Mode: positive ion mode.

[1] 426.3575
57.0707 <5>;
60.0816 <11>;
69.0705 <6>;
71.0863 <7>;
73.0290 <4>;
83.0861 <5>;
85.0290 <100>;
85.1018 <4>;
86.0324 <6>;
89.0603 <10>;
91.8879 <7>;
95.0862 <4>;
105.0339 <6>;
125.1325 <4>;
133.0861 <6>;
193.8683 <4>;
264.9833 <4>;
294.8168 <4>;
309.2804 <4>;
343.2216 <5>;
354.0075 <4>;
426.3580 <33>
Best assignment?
Tentative: CAR 18:1 (C25H47NO4, [M+H]+). (acylcarnitine). Observed at 336 s.
Peaks:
- 57.0707 = C4H9+
- 60.0816 = C3H10N+
- 69.0705 = C5H9+
- 71.0863 = C5H11+
- 83.0861 = C6H11+
- 85.0290 = C4H5O2+
- 95.0862 = C7H11+
- 426.3580 = precursor

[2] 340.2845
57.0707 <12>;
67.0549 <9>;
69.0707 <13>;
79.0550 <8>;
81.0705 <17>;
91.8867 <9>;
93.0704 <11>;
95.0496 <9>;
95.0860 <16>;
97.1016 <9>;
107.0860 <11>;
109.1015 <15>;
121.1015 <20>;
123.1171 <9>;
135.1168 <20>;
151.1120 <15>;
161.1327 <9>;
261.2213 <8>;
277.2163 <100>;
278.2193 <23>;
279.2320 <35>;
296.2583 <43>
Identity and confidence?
Ion formula C20H38NO3+; adduct and structure open. Observed at 341 s.
Peaks:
- 57.0707 = C4H9+
- 67.0549 = C5H7+
- 69.0707 = C5H9+
- 79.0550 = C6H7+
- 81.0705 = C6H9+
- 93.0704 = C7H9+
- 95.0496 = C6H7O+
- 95.0860 = C7H11+
- 97.1016 = C7H13+
- 107.0860 = C8H11+
- 109.1015 = C8H13+
- 121.1015 = C9H13+
- 123.1171 = C9H15+
- 135.1168 = C10H15+
- 151.1120 = C10H15O+
- 161.1327 = C12H17+
- 261.2213 = C18H29O+
- 277.2163 = C18H29O2+
- 279.2320 = C18H31O2+
- 296.2583 = C18H34NO2+

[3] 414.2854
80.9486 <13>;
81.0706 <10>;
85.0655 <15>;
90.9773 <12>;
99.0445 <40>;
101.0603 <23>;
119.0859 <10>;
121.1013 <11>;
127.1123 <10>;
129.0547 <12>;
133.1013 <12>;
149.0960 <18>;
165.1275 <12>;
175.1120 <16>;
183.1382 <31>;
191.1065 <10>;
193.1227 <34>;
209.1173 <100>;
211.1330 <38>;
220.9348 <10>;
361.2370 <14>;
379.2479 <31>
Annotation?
Likely formula C22H36O6 ([M+NH4]+, ion C22H40NO6+). Observed at 259 s.
Peaks:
- 81.0706 = C6H9+
- 85.0655 = C5H9O+
- 99.0445 = C5H7O2+
- 101.0603 = C5H9O2+
- 119.0859 = C9H11+
- 121.1013 = C9H13+
- 127.1123 = C8H15O+
- 129.0547 = C6H9O3+
- 133.1013 = C10H13+
- 149.0960 = C10H13O+
- 165.1275 = C11H17O+
- 175.1120 = C12H15O+
- 183.1382 = C11H19O2+
- 191.1065 = C12H15O2+
- 193.1227 = C12H17O2+
- 209.1173 = C12H17O3+
- 211.1330 = C12H19O3+
- 379.2479 = C22H35O5+

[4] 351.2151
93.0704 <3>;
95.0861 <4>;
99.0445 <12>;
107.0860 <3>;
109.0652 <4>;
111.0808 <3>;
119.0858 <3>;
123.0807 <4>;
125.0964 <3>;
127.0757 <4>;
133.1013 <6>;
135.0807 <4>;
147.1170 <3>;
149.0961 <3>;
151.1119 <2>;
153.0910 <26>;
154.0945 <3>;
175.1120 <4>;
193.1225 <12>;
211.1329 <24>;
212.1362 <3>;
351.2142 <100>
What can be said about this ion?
Tentative composition C18H32NaO5+. Observed at 213 s.
Peaks:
- 93.0704 = C7H9+
- 95.0861 = C7H11+
- 99.0445 = C5H7O2+
- 107.0860 = C8H11+
- 109.0652 = C7H9O+
- 111.0808 = C7H11O+
- 119.0858 = C9H11+
- 123.0807 = C8H11O+
- 125.0964 = C8H13O+
- 127.0757 = C7H11O2+
- 133.1013 = C10H13+
- 135.0807 = C9H11O+
- 147.1170 = C11H15+
- 149.0961 = C10H13O+
- 151.1119 = C10H15O+
- 153.0910 = C9H13O2+
- 175.1120 = C12H15O+
- 193.1225 = C12H17O2+
- 211.1329 = C12H19O3+
- 351.2142 = precursor

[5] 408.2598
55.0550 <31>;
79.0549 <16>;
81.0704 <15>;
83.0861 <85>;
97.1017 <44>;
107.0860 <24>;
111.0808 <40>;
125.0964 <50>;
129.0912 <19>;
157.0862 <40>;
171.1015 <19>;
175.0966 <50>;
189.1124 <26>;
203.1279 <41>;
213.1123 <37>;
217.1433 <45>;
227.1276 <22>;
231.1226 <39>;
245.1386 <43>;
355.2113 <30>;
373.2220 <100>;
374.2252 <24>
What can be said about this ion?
Likely formula C19H34O8 ([M+NH4]+, ion C19H38NO8+). Observed at 220 s.
Peaks:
- 55.0550 = C4H7+
- 79.0549 = C6H7+
- 81.0704 = C6H9+
- 83.0861 = C6H11+
- 97.1017 = C7H13+
- 107.0860 = C8H11+
- 111.0808 = C7H11O+
- 125.0964 = C8H13O+
- 129.0912 = C7H13O2+
- 157.0862 = C8H13O3+
- 171.1015 = C9H15O3+
- 175.0966 = C8H15O4+
- 189.1124 = C9H17O4+
- 203.1279 = C10H19O4+
- 213.1123 = C11H17O4+
- 217.1433 = C11H21O4+
- 231.1226 = C11H19O5+
- 245.1386 = C12H21O5+
- 373.2220 = C19H33O7+

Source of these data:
Organism or sample type: Homo sapiens
Instrument: Q Exactive
Study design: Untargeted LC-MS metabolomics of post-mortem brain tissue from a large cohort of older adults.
Material: brain tissue
Study: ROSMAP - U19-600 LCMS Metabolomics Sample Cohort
Tags: brain
